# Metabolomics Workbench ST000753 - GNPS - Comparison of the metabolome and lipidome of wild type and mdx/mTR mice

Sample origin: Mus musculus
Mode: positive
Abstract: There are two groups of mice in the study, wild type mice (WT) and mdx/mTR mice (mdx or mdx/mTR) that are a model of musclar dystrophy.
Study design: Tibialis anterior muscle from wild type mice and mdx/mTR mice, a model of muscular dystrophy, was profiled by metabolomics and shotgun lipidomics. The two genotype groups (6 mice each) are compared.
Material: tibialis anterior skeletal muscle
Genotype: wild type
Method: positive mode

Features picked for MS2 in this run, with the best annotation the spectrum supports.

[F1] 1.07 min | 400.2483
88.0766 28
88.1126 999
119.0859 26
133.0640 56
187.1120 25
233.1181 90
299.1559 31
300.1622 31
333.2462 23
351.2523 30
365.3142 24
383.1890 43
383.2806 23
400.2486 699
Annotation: Not annotated.

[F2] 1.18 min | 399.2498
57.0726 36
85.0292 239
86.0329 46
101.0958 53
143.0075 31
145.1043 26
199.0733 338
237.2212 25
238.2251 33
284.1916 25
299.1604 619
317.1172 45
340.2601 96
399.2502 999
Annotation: [M+H]+ of C18H39O7P: Tri(butoxyethyl)phosphate, CCCCOCCOP(=O)(OCCOCCCC)OCCOCCCC. Class: Organic phosphoric acids and derivatives. Confidence 0.95.
Ranked candidates for C18H39O7P [M+H]+: Tri(butoxyethyl)phosphate, CCCCOCCOP(=O)(OCCOCCCC)OCCOCCCC (95%); none of these (5%)

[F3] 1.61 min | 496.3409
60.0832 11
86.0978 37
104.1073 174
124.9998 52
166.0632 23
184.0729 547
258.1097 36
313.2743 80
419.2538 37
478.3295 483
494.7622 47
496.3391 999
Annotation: LPC 16:0, C24H50NO7P, [M+H]+; lysophosphatidylcholine by its class-specific fragments. The spectrum gives chain length, not branching or attachment site.

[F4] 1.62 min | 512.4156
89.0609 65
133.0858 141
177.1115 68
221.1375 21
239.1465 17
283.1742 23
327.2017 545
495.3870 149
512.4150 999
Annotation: Ion C26H58NO8+, likely [M+NH4]+ of C26H54O8; structure open. Class: Organooxygen compounds. Confidence 0.97.
Ranked candidates for C26H54O8 [M+NH4]+: Dodecylheptaglycol, CCCCCCCCCCCCOCCOCCOCCOCCOCCOCCOCCO (18%); CCCCCCCCCCC(C)OCCOCCOCCOCCOCCOCCOCCO (in silico) (7%); CCCCCCCC(CCCC)OCCOCCOCCOCCOCCOCCOCCO (6%); none of these (69%)

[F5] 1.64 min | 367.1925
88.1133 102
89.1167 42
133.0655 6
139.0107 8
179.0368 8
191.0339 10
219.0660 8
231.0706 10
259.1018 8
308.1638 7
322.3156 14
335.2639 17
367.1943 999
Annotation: Not annotated.

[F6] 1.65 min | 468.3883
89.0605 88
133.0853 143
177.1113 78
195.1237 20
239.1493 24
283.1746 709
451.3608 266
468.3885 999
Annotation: Ion C24H54NO7+, likely [M+NH4]+ of C24H50O7; structure open. Confidence 0.98.
Ranked candidates for C24H50O7 [M+NH4]+: Hexaethylene glycol monododecyl ether, CCCCCCCCCCCCOCCOCCOCCOCCOCCOCCO (45%); CCCCCCCCCCC(C)OCCOCCOCCOCCOCCOCCO (in silico) (4%); CCCCCCCC(CCCC)OCCOCCOCCOCCOCCOCCO (3%); none of these (48%)

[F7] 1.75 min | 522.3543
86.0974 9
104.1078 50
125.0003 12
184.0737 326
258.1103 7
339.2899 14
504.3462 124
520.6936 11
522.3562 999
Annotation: Lipid: LPC 18:1 (C26H52NO7P, [M+H]+).

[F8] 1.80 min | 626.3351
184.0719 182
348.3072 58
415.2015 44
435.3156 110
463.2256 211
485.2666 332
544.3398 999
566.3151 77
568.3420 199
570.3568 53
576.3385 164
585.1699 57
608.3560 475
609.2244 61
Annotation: Unassigned.

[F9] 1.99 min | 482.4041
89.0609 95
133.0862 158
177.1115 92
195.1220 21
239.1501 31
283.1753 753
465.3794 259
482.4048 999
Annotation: Ion C25H56NO7+, likely [M+NH4]+ of C25H52O7; structure open. Class: Organooxygen compounds. Confidence 0.94.
Ranked candidates for C25H52O7 [M+NH4]+: CCCCCCCCCCCCCOCCOCCOCCOCCOCCOCCO (22%); CCCCCCCCCCCC(C)OCCOCCOCCOCCOCCOCCO (in silico) (10%); none of these (68%)

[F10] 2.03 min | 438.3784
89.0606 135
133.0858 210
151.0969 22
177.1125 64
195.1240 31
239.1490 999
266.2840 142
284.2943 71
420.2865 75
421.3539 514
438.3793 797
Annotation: Ion C23H52NO6+, likely [M+NH4]+ of C23H48O6; structure open. Class: Organooxygen compounds. Confidence 0.98.
Ranked candidates for C23H48O6 [M+NH4]+: 2-[2-[2-[2-(2-tridecoxyethoxy)ethoxy]ethoxy]ethoxy]ethanol, CCCCCCCCCCCCCOCCOCCOCCOCCOCCO (20%); CCCCCCCCCCCC(C)OCCOCCOCCOCCOCCO (in silico) (8%); CC(C)CC(C)CCCC(C)CCOCCOCCOCCOCCOCCO (3%); none of these (69%)

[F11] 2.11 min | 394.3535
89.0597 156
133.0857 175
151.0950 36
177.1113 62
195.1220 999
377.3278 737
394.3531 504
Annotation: Ion C21H48NO5+, likely [M+NH4]+ of C21H44O5; structure open. Class: Organooxygen compounds. Confidence 0.95.
Ranked candidates for C21H44O5 [M+NH4]+: 2-[2-[2-(2-tridecoxyethoxy)ethoxy]ethoxy]ethanol, CCCCCCCCCCCCCOCCOCCOCCOCCO (26%); 2-[2-[2-[2-(11-methyldodecoxy)ethoxy]ethoxy]ethoxy]ethanol, CC(C)CCCCCCCCCCOCCOCCOCCOCCO (3%); none of these (71%)

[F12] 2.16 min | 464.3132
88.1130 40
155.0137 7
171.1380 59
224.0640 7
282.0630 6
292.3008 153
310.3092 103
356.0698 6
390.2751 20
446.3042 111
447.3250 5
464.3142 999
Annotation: Lipid LPE O-18:2 (C23H46NO6P, [M+H]+); chains and positions are not fixed. Confidence 0.93.
